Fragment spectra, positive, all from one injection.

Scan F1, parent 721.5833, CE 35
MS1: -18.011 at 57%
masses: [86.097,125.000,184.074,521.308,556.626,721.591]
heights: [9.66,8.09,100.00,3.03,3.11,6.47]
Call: Not annotated. RT = 5.8 min

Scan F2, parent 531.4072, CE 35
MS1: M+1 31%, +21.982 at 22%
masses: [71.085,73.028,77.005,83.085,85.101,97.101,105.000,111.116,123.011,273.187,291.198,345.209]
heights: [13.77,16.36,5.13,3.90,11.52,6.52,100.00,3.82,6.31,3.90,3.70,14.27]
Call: Level 3: C30H58O5S | [M+H]+ | CCCCCCCCCCCCOC(=O)CCSCCC(=O)OCCCCCCC(O)CCCCC or isomer Chain isomers are possible. RT = 5.8 min.
Fragment ions: m/z 71.085 C5H11+; m/z 73.028 C3H5O2+; m/z 77.005 C2H5OS+; m/z 83.085 C6H11+; m/z 85.101 C6H13+; m/z 97.101 C7H13+; m/z 105.000 C3H5O2S+; m/z 111.116 C8H15+; m/z 123.011 C3H7O3S+; m/z 273.187 C15H29O2S+; m/z 291.198 C15H31O3S+; m/z 345.209 C18H33O4S+ loss of C12H26O

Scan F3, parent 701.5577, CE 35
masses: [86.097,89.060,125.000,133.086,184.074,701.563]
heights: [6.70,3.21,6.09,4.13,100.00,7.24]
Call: Lipid SM 34:2;O2 (C39H77N2O6P, [M+H]+); chains and positions are not fixed. RT = 5.8 min.
Fragment ions: m/z 86.097 C5H12N+; m/z 184.074 C12H10NO+; m/z 701.563 C39H78N2O6P+ precursor

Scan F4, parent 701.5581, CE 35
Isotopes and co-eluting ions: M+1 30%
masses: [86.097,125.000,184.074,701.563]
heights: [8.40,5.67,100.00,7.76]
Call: sphingomyelin; SM 34:2;O2; C39H77N2O6P; [M+H]+. RT = 5.9 min.
Fragment ions: m/z 86.097 C5H12N+; m/z 125.000 C2H6O4P+; m/z 184.074 C12H10NO+; m/z 701.563 C39H78N2O6P+ precursor

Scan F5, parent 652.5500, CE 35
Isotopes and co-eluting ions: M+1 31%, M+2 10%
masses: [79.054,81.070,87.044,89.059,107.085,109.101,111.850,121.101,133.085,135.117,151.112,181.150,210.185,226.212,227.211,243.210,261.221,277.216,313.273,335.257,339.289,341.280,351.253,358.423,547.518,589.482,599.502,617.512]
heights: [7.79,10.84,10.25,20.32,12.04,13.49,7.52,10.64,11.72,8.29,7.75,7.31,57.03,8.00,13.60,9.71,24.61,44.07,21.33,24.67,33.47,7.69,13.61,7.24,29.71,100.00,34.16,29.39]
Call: Composition C39H74NO6+; not identified further. RT = 5.9 min.
Fragment ions: m/z 79.054 C6H7+; m/z 81.070 C6H9+; m/z 87.044 C4H7O2+; m/z 107.085 C8H11+; m/z 109.101 C8H13+; m/z 121.101 C9H13+; m/z 135.117 C10H15+; m/z 151.112 C10H15O+; m/z 210.185 C13H24NO+; m/z 243.210 C18H27+; m/z 261.221 C18H29O+; m/z 277.216 C18H29O2+; m/z 313.273 C19H37O3+; m/z 335.257 C21H35O3+; m/z 339.289 C21H39O3+; m/z 351.253 C21H35O4+; m/z 589.482 C37H65O5+ loss of C2H9NO; m/z 599.502 C39H67O4+ loss of 2 H2O + NH3; m/z 617.512 C39H69O5+ loss of H2O + NH3

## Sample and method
Organism: Homo sapiens
Acquired on: Obitrap ID-X Tribrid
Study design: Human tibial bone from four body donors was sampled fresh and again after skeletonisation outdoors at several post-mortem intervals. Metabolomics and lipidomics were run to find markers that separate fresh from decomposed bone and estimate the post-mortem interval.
This injection: decomposition stage: Fresh; method: reversed-phase C18, positive ESI, lipidomics; clinical group: deceased body donor; material: tibial bone; time: 2-10 days (fresh, pre-placement)
Project: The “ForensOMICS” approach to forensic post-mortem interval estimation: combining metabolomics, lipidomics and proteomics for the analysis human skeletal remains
